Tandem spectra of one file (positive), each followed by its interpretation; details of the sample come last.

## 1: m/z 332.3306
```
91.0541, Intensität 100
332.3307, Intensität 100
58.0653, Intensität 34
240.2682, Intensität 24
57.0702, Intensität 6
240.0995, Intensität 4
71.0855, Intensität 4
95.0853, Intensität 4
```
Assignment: Benzyl-dimethyl-tetradecylammonium, CCCCCCCCCCCCCC[N+](C)(C)Cc1ccccc1 or a close isomer (C23H42N, [M]+). Likely class: Benzene and substituted derivatives. RT = 3.1 min.
Ranked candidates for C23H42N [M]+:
- 0.94 Benzyl-dimethyl-tetradecylammonium, CCCCCCCCCCCCCC[N+](C)(C)Cc1ccccc1
- 0.06 none of these
Peaks:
- 332.3307 C23H42N+ precursor
- 240.2682 C16H34N+ (loss of C7H8)
- 95.0853 C7H11+
- 91.0541 C7H7+
- 71.0855 C5H11+
- 58.0653 C3H8N+
- 57.0702 C4H9+

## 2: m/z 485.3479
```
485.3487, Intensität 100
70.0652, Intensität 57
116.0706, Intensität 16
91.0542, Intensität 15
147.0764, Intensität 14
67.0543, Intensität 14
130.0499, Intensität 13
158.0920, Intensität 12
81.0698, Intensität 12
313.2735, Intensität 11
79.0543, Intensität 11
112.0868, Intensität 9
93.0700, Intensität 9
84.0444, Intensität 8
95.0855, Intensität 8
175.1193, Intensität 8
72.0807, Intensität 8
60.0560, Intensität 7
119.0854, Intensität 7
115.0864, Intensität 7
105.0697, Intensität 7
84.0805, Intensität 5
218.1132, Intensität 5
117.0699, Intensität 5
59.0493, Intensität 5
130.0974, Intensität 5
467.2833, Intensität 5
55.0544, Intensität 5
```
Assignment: Level 3: C28H44N4O3 | [M+H]+ | FA 22:6 amide of arginine or isomer. Double-bond position and branching are not determined. RT = 2.8 min.
Peaks:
- 485.3487 C28H45N4O3+ precursor
- 175.1193 C6H15N4O2+
- 158.0920 C6H12N3O2+
- 130.0974 C5H12N3O+
- 119.0854 C9H11+
- 117.0699 C9H9+
- 116.0706 C5H10NO2+
- 115.0864 C5H11N2O+
- 112.0868 C5H10N3+
- 105.0697 C8H9+
- 95.0855 C7H11+
- 93.0700 C7H9+
- 91.0542 C7H7+
- 81.0698 C6H9+
- 79.0543 C6H7+
- 72.0807 C4H10N+
- 70.0652 C4H8N+
- 67.0543 C5H7+
- 55.0544 C4H7+

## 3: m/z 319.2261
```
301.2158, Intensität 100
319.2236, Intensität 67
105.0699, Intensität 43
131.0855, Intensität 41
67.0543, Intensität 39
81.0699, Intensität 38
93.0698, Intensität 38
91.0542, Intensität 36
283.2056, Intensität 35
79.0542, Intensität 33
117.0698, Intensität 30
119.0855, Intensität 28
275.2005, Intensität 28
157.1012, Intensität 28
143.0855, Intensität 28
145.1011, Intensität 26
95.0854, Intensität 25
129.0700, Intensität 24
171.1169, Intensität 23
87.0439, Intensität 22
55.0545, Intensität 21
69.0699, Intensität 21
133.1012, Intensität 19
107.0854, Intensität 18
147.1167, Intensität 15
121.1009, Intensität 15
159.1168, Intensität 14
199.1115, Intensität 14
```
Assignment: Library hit: PGB1; C20H32O4; [M+H-H2O]+; CCCCCC(O)C=CC1=C(CCCCCCC(=O)O)C(=O)CC1. RT = 2.6 min.
Peaks:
- 319.2236 C20H31O3+ precursor
- 301.2158 C20H29O2+ (loss of H2O)
- 283.2056 C20H27O+ (loss of 2 H2O)
- 275.2005 C18H27O2+ (loss of C2H4O)
- 171.1169 C13H15+ (loss of C7H16O3)
- 159.1168 C12H15+ (loss of C8H16O3)
- 157.1012 C12H13+ (loss of C8H18O3)
- 147.1167 C11H15+ (loss of C9H16O3)
- 145.1011 C11H13+ (loss of C9H18O3)
- 143.0855 C11H11+ (loss of C9H20O3)
- 133.1012 C10H13+ (loss of C10H18O3)
- 131.0855 C10H11+ (loss of C10H20O3)
- 129.0700 C10H9+ (loss of C10H22O3)
- 121.1009 C9H13+ (loss of C11H18O3)
- 119.0855 C9H11+
- 117.0698 C9H9+
- 107.0854 C8H11+
- 105.0699 C8H9+
- 95.0854 C7H11+
- 93.0698 C7H9+
- 91.0542 C7H7+
- 87.0439 C4H7O2+
- 81.0699 C6H9+
- 79.0542 C6H7+
- 69.0699 C5H9+
- 67.0543 C5H7+
- 55.0545 C4H7+

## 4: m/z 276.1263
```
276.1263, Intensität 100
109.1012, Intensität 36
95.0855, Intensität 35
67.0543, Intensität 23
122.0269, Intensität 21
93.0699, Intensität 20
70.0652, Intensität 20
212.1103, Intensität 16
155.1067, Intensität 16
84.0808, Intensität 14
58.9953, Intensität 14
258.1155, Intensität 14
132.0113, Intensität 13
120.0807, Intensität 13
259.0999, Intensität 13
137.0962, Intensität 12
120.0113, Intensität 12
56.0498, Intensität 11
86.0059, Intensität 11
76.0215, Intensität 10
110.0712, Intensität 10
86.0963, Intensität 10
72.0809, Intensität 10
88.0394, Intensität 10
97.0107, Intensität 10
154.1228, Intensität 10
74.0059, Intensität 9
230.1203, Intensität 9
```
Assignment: Composition C12H22NO4S+; not identified further. Likely class: Carboxylic acids and derivatives. RT = 2.4 min.
Ranked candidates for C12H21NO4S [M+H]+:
- 0.41 2-(7-carboxyheptyl)-1,3-thiazolidine-4-carboxylic acid, O=C(O)CCCCCCCC1NC(C(=O)O)CS1
- 0.59 none of these
Peaks:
- 276.1263 C12H22NO4S+ precursor
- 259.0999 C12H19O4S+ (loss of NH3)
- 258.1155 C12H20NO3S+ (loss of H2O)
- 230.1203 C11H20NO2S+ (loss of CH2O2)
- 212.1103 C11H18NOS+ (loss of CH2O2 + H2O)
- 155.1067 C9H15O2+ (loss of C3H7NO2S)
- 154.1228 C9H16NO+ (loss of C3H6O3S)
- 137.0962 C9H13O+ (loss of C3H9NO3S)
- 132.0113 C4H6NO2S+ (loss of C8H16O2)
- 122.0269 C3H8NO2S+ (loss of C9H14O2)
- 120.0807 C8H10N+ (loss of C4H12O4S)
- 120.0113 C3H6NO2S+ (loss of C9H16O2)
- 109.1012 C8H13+ (loss of C4H9NO4S)
- 97.0107 C5H5S+ (loss of C7H17NO4)
- 95.0855 C7H11+ (loss of C5H11NO4S)
- 93.0699 C7H9+ (loss of C5H13NO4S)
- 88.0394 C3H6NO2+ (loss of C9H16O2S)
- 86.0963 C5H12N+ (loss of C7H10O4S)
- 86.0059 C3H4NS+ (loss of C9H18O4)
- 84.0808 C5H10N+ (loss of C7H12O4S)
- 76.0215 C2H6NS+
- 74.0059 C2H4NS+
- 72.0809 C4H10N+
- 70.0652 C4H8N+
- 67.0543 C5H7+
- 58.9953 C2H3S+
- 56.0498 C3H6N+

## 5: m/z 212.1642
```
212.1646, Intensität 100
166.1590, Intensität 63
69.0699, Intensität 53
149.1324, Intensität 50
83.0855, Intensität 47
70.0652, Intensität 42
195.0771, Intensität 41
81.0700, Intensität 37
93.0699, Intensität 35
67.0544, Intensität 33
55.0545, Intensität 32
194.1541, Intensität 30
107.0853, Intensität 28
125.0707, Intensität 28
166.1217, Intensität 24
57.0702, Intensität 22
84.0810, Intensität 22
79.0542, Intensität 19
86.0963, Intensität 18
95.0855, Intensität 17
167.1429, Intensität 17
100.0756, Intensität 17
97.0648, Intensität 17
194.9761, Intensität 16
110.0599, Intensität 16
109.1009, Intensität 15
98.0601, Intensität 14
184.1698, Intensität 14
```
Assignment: Composition C12H22NO2+; not identified further. RT = 2.5 min.
Peaks:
- 212.1646 C12H22NO2+ precursor
- 194.1541 C12H20NO+ (loss of H2O)
- 184.1698 C11H22NO+ (loss of CO)
- 167.1429 C11H19O+ (loss of CH3NO)
- 166.1590 C11H20N+ (loss of CH2O2)
- 166.1217 C10H16NO+ (loss of C2H6O)
- 149.1324 C11H17+ (loss of CH5NO2)
- 110.0599 C6H8NO+ (loss of C6H14O)
- 109.1009 C8H13+ (loss of C4H9NO2)
- 107.0853 C8H11+ (loss of C4H11NO2)
- 100.0756 C5H10NO+ (loss of C7H12O)
- 98.0601 C5H8NO+ (loss of C7H14O)
- 97.0648 C6H9O+ (loss of C6H13NO)
- 95.0855 C7H11+ (loss of C5H11NO2)
- 93.0699 C7H9+ (loss of C5H13NO2)
- 86.0963 C5H12N+ (loss of C7H10O2)
- 84.0810 C5H10N+ (loss of C7H12O2)
- 83.0855 C6H11+ (loss of C6H11NO2)
- 81.0700 C6H9+ (loss of C6H13NO2)
- 79.0542 C6H7+ (loss of C6H15NO2)
- 70.0652 C4H8N+ (loss of C8H14O2)
- 69.0699 C5H9+ (loss of C7H13NO2)
- 67.0544 C5H7+ (loss of C7H15NO2)
- 57.0702 C4H9+ (loss of C8H13NO2)
- 55.0545 C4H7+ (loss of C8H15NO2)

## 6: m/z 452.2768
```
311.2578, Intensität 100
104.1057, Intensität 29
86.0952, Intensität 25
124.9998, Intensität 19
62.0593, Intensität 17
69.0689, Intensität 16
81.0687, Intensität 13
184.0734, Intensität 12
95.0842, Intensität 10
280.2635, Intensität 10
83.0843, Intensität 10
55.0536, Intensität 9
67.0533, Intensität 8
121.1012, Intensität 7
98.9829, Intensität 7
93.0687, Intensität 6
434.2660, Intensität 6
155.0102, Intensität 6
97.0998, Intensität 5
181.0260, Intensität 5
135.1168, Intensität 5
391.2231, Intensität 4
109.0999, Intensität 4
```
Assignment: Composition C21H43NO7P+; not identified further. Likely class: Glycerophospholipids. RT = 2.8 min.
Peaks:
- 434.2660 C21H41NO6P+ (loss of H2O)
- 391.2231 C19H36O6P+ (loss of C2H7NO)
- 311.2578 C19H35O3+ (loss of C2H8NO4P)
- 280.2635 C18H34NO+ (loss of C3H9O6P)
- 184.0734 C5H15NO4P+
- 181.0260 C5H10O5P+
- 155.0102 C3H8O5P+
- 135.1168 C10H15+
- 124.9998 C2H6O4P+
- 121.1012 C9H13+
- 69.0689 C5H9+
- 67.0533 C5H7+
- 62.0593 C2H8NO+
- 55.0536 C4H7+

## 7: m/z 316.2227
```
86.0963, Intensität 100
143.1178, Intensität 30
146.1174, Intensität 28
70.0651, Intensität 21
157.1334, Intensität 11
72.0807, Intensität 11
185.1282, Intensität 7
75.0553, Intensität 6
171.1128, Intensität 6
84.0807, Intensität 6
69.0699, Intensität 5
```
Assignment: C15H30N3O4+; most likely C15H29N3O4 as [M+H]+. No structure assigned. RT = 2.4 min.
Peaks:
- 185.1282 C9H17N2O2+ (loss of C6H13NO2)
- 171.1128 C8H15N2O2+ (loss of C7H15NO2)
- 157.1334 C8H17N2O+ (loss of C7H13NO3)
- 146.1174 C7H16NO2+ (loss of C8H14N2O2)
- 143.1178 C7H15N2O+ (loss of C8H15NO3)
- 86.0963 C5H12N+
- 84.0807 C5H10N+
- 75.0553 C2H7N2O+
- 72.0807 C4H10N+
- 70.0651 C4H8N+
- 69.0699 C5H9+

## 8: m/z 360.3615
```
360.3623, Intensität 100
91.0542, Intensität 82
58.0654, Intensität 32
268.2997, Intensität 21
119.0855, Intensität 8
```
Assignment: C25H46N+; most likely C25H46N as [M]+. No structure assigned. Likely class: Benzene and substituted derivatives. RT = 3.1 min.
Ranked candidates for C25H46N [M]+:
- 0.49 (4-ethylphenyl)methyl-dimethyl-tetradecylazanium, CCCCCCCCCCCCCC[N+](C)(C)Cc1ccc(CC)cc1
- 0.13 Cetalkonium, CCCCCCCCCCCCCCCC[N+](C)(C)Cc1ccccc1
- 0.38 none of these
Peaks:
- 360.3623 C25H46N+ precursor
- 268.2997 C18H38N+ (loss of C7H8)
- 119.0855 C9H11+
- 91.0542 C7H7+
- 58.0654 C3H8N+

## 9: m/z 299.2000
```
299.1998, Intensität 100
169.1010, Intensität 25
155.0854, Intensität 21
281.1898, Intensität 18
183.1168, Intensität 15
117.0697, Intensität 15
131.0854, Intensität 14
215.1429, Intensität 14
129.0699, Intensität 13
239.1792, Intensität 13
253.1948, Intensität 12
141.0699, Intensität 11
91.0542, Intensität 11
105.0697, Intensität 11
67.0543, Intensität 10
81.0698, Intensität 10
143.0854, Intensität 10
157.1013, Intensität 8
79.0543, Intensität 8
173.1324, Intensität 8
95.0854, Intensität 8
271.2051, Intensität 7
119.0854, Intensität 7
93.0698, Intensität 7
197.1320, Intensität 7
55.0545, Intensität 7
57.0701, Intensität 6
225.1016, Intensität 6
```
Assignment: Composition C20H27O2+; not identified further. RT = 2.5 min.
Peaks:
- 299.1998 C20H27O2+ precursor
- 281.1898 C20H25O+ (loss of H2O)
- 271.2051 C19H27O+ (loss of CO)
- 253.1948 C19H25+ (loss of CH2O2)
- 239.1792 C18H23+ (loss of C2H4O2)
- 215.1429 C15H19O+ (loss of C5H8O)
- 197.1320 C15H17+ (loss of C5H10O2)
- 183.1168 C14H15+ (loss of C6H12O2)
- 173.1324 C13H17+ (loss of C7H10O2)
- 169.1010 C13H13+ (loss of C7H14O2)
- 157.1013 C12H13+ (loss of C8H14O2)
- 155.0854 C12H11+ (loss of C8H16O2)
- 143.0854 C11H11+ (loss of C9H16O2)
- 141.0699 C11H9+ (loss of C9H18O2)
- 131.0854 C10H11+ (loss of C10H16O2)
- 129.0699 C10H9+ (loss of C10H18O2)
- 119.0854 C9H11+ (loss of C11H16O2)
- 117.0697 C9H9+ (loss of C11H18O2)
- 105.0697 C8H9+ (loss of C12H18O2)
- 95.0854 C7H11+
- 93.0698 C7H9+
- 91.0542 C7H7+
- 81.0698 C6H9+
- 79.0543 C6H7+
- 67.0543 C5H7+
- 57.0701 C4H9+
- 55.0545 C4H7+

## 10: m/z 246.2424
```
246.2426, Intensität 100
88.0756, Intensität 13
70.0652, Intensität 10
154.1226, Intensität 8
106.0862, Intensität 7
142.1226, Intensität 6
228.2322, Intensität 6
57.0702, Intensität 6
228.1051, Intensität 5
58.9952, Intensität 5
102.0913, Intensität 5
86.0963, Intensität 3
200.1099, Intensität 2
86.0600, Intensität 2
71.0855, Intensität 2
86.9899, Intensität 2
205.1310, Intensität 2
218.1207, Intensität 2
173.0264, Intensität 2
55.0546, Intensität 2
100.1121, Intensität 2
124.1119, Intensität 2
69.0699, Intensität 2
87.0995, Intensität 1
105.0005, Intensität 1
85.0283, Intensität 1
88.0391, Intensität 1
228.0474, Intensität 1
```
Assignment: Composition C14H32NO2+; not identified further. RT = 2.6 min.
Ranked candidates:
- 0.30 Myristic acid, CCCCCCCCCCCCCC(=O)O as [M+NH4]+
- 0.30 2-[decyl(2-hydroxyethyl)amino]ethanol, CCCCCCCCCCN(CCO)CCO as [M+H]+
- 0.40 none of these
Peaks:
- 246.2426 C14H32NO2+ precursor
- 228.2322 C14H30NO+ (loss of H2O)
- 124.1119 C8H14N+ (loss of C6H18O2)
- 106.0862 C4H12NO2+ (loss of C10H20)
- 102.0913 C5H12NO+ (loss of C9H20O)
- 100.1121 C6H14N+ (loss of C8H18O2)
- 88.0756 C4H10NO+ (loss of C10H22O)
- 86.0963 C5H12N+ (loss of C9H20O2)
- 86.0600 C4H8NO+ (loss of C10H24O)
- 71.0855 C5H11+ (loss of C9H21NO2)
- 70.0652 C4H8N+ (loss of C10H24O2)
- 69.0699 C5H9+ (loss of C9H23NO2)
- 57.0702 C4H9+ (loss of C10H23NO2)
- 55.0546 C4H7+ (loss of C10H25NO2)

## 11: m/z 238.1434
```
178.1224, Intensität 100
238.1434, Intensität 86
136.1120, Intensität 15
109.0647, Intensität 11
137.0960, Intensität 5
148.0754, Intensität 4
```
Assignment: C13H20NO3+; most likely C13H19NO3 as [M+H]+. No structure assigned. RT = 2.7 min.
Peaks:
- 238.1434 C13H20NO3+ precursor
- 178.1224 C11H16NO+ (loss of C2H4O2)
- 148.0754 C9H10NO+ (loss of C4H10O2)
- 137.0960 C9H13O+ (loss of C4H7NO2)
- 136.1120 C9H14N+ (loss of C4H6O3)
- 109.0647 C7H9O+ (loss of C6H11NO2)

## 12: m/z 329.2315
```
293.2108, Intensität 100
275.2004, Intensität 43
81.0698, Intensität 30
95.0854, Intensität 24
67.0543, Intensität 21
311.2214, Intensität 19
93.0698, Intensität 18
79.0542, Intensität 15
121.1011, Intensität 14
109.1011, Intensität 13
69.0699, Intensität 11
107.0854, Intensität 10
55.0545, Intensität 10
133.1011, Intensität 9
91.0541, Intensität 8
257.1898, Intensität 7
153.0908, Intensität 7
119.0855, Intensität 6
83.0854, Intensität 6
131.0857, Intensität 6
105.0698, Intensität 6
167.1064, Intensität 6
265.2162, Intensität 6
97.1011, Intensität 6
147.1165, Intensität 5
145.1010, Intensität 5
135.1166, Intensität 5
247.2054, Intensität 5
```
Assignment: Composition C18H33O5+; not identified further. Likely class: Fatty Acyls. RT = 2.6 min.
Peaks:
- 311.2214 C18H31O4+ (loss of H2O)
- 293.2108 C18H29O3+ (loss of 2 H2O)
- 275.2004 C18H27O2+ (loss of 3 H2O)
- 265.2162 C17H29O2+ (loss of CH2O2 + H2O)
- 257.1898 C18H25O+ (loss of H8O4)
- 247.2054 C17H27O+ (loss of CH6O4)
- 167.1064 C10H15O2+ (loss of C8H18O3)
- 153.0908 C9H13O2+ (loss of C9H20O3)
- 147.1165 C11H15+ (loss of C7H18O5)
- 145.1010 C11H13+ (loss of C7H20O5)
- 135.1166 C10H15+ (loss of C8H18O5)
- 133.1011 C10H13+ (loss of C8H20O5)
- 131.0857 C10H11+ (loss of C8H22O5)
- 121.1011 C9H13+
- 119.0855 C9H11+
- 109.1011 C8H13+
- 107.0854 C8H11+
- 105.0698 C8H9+
- 97.1011 C7H13+
- 95.0854 C7H11+
- 93.0698 C7H9+
- 91.0541 C7H7+
- 83.0854 C6H11+
- 81.0698 C6H9+
- 79.0542 C6H7+
- 69.0699 C5H9+
- 67.0543 C5H7+
- 55.0545 C4H7+

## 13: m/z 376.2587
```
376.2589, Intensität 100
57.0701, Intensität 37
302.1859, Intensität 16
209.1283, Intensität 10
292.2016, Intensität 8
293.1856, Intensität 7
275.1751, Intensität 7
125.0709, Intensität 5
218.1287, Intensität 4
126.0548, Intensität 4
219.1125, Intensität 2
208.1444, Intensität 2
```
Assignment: Composition C21H34N3O3+; not identified further. Likely class: Benzene and substituted derivatives. RT = 2.8 min.
Peaks:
- 376.2589 C21H34N3O3+ precursor
- 302.1859 C17H24N3O2+ (loss of C4H10O)
- 293.1856 C16H25N2O3+ (loss of C5H9N)
- 292.2016 C16H26N3O2+ (loss of C5H8O)
- 275.1751 C16H23N2O2+ (loss of C5H11NO)
- 219.1125 C12H15N2O2+ (loss of C9H19NO)
- 218.1287 C12H16N3O+ (loss of C9H18O2)
- 209.1283 C11H17N2O2+ (loss of C10H17NO)
- 208.1444 C11H18N3O+ (loss of C10H16O2)
- 126.0548 C6H8NO2+
- 125.0709 C6H9N2O+
- 57.0701 C4H9+

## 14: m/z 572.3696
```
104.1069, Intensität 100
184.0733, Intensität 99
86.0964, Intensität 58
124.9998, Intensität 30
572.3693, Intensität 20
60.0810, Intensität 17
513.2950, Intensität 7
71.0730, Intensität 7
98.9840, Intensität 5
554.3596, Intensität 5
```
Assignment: Lipid LPC 22:4 (C30H54NO7P, [M+H]+); chains and positions are not fixed. RT = 3.2 min.
Peaks:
- 572.3693 C30H55NO7P+ precursor
- 554.3596 C30H53NO6P+ (loss of H2O)
- 184.0733 C5H15NO4P+
- 124.9998 C2H6O4P+
- 104.1069 C5H14NO+
- 98.9840 H4O4P+
- 86.0964 C5H12N+
- 60.0810 C3H10N+

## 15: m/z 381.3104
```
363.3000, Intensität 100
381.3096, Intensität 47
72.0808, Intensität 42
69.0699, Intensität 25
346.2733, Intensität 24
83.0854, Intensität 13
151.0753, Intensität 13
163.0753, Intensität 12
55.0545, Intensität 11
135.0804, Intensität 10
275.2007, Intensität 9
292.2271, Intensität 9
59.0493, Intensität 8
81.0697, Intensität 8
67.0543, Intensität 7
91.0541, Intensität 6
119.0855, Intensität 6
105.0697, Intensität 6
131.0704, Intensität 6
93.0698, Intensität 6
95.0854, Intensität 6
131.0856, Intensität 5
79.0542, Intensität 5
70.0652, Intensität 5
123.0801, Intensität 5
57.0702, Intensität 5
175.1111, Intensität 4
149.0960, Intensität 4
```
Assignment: Ion formula probably C22H41N2O3+. RT = 2.6 min.
Peaks:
- 381.3096 C22H41N2O3+ precursor
- 363.3000 C22H39N2O2+ (loss of H2O)
- 346.2733 C22H36NO2+ (loss of H2O + NH3)
- 292.2271 C18H30NO2+ (loss of C4H11NO)
- 175.1111 C12H15O+
- 163.0753 C10H11O2+
- 151.0753 C9H11O2+
- 149.0960 C10H13O+
- 135.0804 C9H11O+
- 131.0856 C10H11+
- 131.0704 C6H11O3+
- 123.0801 C8H11O+
- 119.0855 C9H11+
- 105.0697 C8H9+
- 95.0854 C7H11+
- 93.0698 C7H9+
- 91.0541 C7H7+
- 83.0854 C6H11+
- 81.0697 C6H9+
- 79.0542 C6H7+
- 72.0808 C4H10N+
- 70.0652 C4H8N+
- 69.0699 C5H9+
- 67.0543 C5H7+
- 59.0493 C3H7O+
- 57.0702 C4H9+
- 55.0545 C4H7+

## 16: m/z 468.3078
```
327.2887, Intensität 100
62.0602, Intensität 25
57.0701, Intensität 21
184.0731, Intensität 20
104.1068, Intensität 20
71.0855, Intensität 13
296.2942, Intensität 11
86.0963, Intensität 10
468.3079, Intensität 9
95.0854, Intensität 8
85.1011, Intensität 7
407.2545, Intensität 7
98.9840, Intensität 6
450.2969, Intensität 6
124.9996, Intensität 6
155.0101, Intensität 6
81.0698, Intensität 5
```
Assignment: Composition C22H47NO7P+; not identified further. RT = 3.0 min.
Peaks:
- 468.3079 C22H47NO7P+ precursor
- 450.2969 C22H45NO6P+ (loss of H2O)
- 407.2545 C20H40O6P+ (loss of C2H7NO)
- 327.2887 C20H39O3+ (loss of C2H8NO4P)
- 296.2942 C19H38NO+ (loss of C3H9O6P)
- 184.0731 C5H15NO4P+
- 155.0101 C3H8O5P+
- 124.9996 C2H6O4P+
- 104.1068 C5H14NO+
- 98.9840 H4O4P+
- 95.0854 C7H11+
- 86.0963 C5H12N+
- 85.1011 C6H13+
- 81.0698 C6H9+
- 71.0855 C5H11+
- 62.0602 C2H8NO+
- 57.0701 C4H9+

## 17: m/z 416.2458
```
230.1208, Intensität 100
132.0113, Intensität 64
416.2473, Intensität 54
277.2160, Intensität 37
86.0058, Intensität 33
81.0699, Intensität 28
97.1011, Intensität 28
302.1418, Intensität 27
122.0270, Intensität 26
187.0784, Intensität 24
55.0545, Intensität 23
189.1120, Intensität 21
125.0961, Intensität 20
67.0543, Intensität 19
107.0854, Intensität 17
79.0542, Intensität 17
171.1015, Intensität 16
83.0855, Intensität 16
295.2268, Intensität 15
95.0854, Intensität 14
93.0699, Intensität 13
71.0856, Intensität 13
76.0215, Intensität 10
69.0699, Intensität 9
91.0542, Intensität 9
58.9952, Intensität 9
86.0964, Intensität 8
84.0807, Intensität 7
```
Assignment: C21H38NO5S+; most likely C21H37NO5S as [M+H]+. No structure assigned. RT = 2.6 min.
Peaks:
- 416.2473 C21H38NO5S+ precursor
- 302.1418 C14H24NO4S+ (loss of C7H14O)
- 295.2268 C18H31O3+ (loss of C3H7NO2S)
- 277.2160 C18H29O2+ (loss of C3H9NO3S)
- 230.1208 C11H20NO2S+ (loss of C10H18O3)
- 189.1120 C9H17O4+
- 187.0784 C9H15O2S+
- 171.1015 C9H15O3+
- 132.0113 C4H6NO2S+
- 125.0961 C8H13O+
- 122.0270 C3H8NO2S+
- 107.0854 C8H11+
- 97.1011 C7H13+
- 95.0854 C7H11+
- 93.0699 C7H9+
- 91.0542 C7H7+
- 86.0964 C5H12N+
- 86.0058 C3H4NS+
- 84.0807 C5H10N+
- 83.0855 C6H11+
- 81.0699 C6H9+
- 79.0542 C6H7+
- 76.0215 C2H6NS+
- 71.0856 C5H11+
- 69.0699 C5H9+
- 67.0543 C5H7+
- 58.9952 C2H3S+
- 55.0545 C4H7+

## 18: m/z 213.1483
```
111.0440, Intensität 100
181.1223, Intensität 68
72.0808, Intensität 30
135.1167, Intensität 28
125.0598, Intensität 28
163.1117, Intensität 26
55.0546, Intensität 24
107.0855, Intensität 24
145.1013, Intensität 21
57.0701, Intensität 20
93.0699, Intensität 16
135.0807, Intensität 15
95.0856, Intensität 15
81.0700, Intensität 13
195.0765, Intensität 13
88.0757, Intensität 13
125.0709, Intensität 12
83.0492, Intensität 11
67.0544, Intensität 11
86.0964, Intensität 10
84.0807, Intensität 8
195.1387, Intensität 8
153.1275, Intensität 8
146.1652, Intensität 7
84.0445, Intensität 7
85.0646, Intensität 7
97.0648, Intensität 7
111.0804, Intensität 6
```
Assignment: Level 4: C12H21O3+. RT = 2.9 min.
Peaks:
- 195.1387 C12H19O2+ (loss of H2O)
- 181.1223 C11H17O2+ (loss of CH4O)
- 163.1117 C11H15O+ (loss of CH6O2)
- 153.1275 C10H17O+ (loss of C2H4O2)
- 145.1013 C11H13+ (loss of CH8O3)
- 135.1167 C10H15+ (loss of C2H6O3)
- 135.0807 C9H11O+ (loss of C3H10O2)
- 125.0598 C7H9O2+ (loss of C5H12O)
- 111.0804 C7H11O+ (loss of C5H10O2)
- 111.0440 C6H7O2+ (loss of C6H14O)
- 107.0855 C8H11+ (loss of C4H10O3)
- 97.0648 C6H9O+ (loss of C6H12O2)
- 95.0856 C7H11+ (loss of C5H10O3)
- 93.0699 C7H9+ (loss of C5H12O3)
- 85.0646 C5H9O+ (loss of C7H12O2)
- 83.0492 C5H7O+ (loss of C7H14O2)
- 81.0700 C6H9+ (loss of C6H12O3)
- 67.0544 C5H7+ (loss of C7H14O3)
- 57.0701 C4H9+ (loss of C8H12O3)
- 55.0546 C4H7+ (loss of C8H14O3)

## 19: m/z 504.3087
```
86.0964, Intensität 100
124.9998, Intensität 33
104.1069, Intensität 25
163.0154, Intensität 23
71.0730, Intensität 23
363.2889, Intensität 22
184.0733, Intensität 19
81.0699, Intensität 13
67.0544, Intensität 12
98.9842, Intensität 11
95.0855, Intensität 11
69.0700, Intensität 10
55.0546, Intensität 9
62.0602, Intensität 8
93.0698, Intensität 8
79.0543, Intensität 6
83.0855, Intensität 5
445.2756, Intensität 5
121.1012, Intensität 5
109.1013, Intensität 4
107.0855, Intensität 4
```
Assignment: Composition C25H47NO7P+; not identified further. Likely class: Glycerophospholipids. RT = 3.0 min.
Peaks:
- 363.2889 C23H39O3+ (loss of C2H8NO4P)
- 184.0733 C5H15NO4P+
- 163.0154 C5H8O4P+
- 124.9998 C2H6O4P+
- 121.1012 C9H13+
- 109.1013 C8H13+
- 107.0855 C8H11+
- 104.1069 C5H14NO+
- 98.9842 H4O4P+
- 95.0855 C7H11+
- 93.0698 C7H9+
- 86.0964 C5H12N+
- 83.0855 C6H11+
- 81.0699 C6H9+
- 79.0543 C6H7+
- 69.0700 C5H9+
- 67.0544 C5H7+
- 62.0602 C2H8NO+
- 55.0546 C4H7+

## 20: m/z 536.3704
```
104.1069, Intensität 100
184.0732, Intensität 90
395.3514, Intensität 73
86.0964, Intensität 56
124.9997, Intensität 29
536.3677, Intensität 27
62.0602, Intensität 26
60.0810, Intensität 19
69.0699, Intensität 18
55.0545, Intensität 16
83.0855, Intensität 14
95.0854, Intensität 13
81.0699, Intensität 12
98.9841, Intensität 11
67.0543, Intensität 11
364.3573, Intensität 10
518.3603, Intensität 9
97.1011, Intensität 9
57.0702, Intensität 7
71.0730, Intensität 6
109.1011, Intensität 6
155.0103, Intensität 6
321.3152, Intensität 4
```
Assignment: Composition C27H55NO7P+; not identified further. Likely class: Glycerophospholipids. RT = 3.2 min.
Peaks:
- 536.3677 C27H55NO7P+ precursor
- 518.3603 C27H53NO6P+ (loss of H2O)
- 395.3514 C25H47O3+ (loss of C2H8NO4P)
- 364.3573 C24H46NO+ (loss of C3H9O6P)
- 321.3152 C22H41O+
- 184.0732 C5H15NO4P+
- 155.0103 C3H8O5P+
- 124.9997 C2H6O4P+
- 109.1011 C8H13+
- 104.1069 C5H14NO+
- 98.9841 H4O4P+
- 97.1011 C7H13+
- 95.0854 C7H11+
- 86.0964 C5H12N+
- 83.0855 C6H11+
- 81.0699 C6H9+
- 69.0699 C5H9+
- 67.0543 C5H7+
- 62.0602 C2H8NO+
- 60.0810 C3H10N+
- 57.0702 C4H9+
- 55.0545 C4H7+

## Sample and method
Source: Mus musculus
Mass spectrometer: Q Exactive
Preparation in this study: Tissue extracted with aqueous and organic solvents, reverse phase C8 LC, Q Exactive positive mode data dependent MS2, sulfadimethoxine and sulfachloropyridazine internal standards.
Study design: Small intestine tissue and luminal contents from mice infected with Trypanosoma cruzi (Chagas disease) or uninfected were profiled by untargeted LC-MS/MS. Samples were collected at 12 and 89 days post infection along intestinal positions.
Treatment: uninfected control
Setting: ileum
Method: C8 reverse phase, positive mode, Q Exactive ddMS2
Material: small intestine tissue
Health: healthy
Time: 12 days post infection
Distance from anus: 15 cm
Project: Mice GIMap Small-Intestine Positive
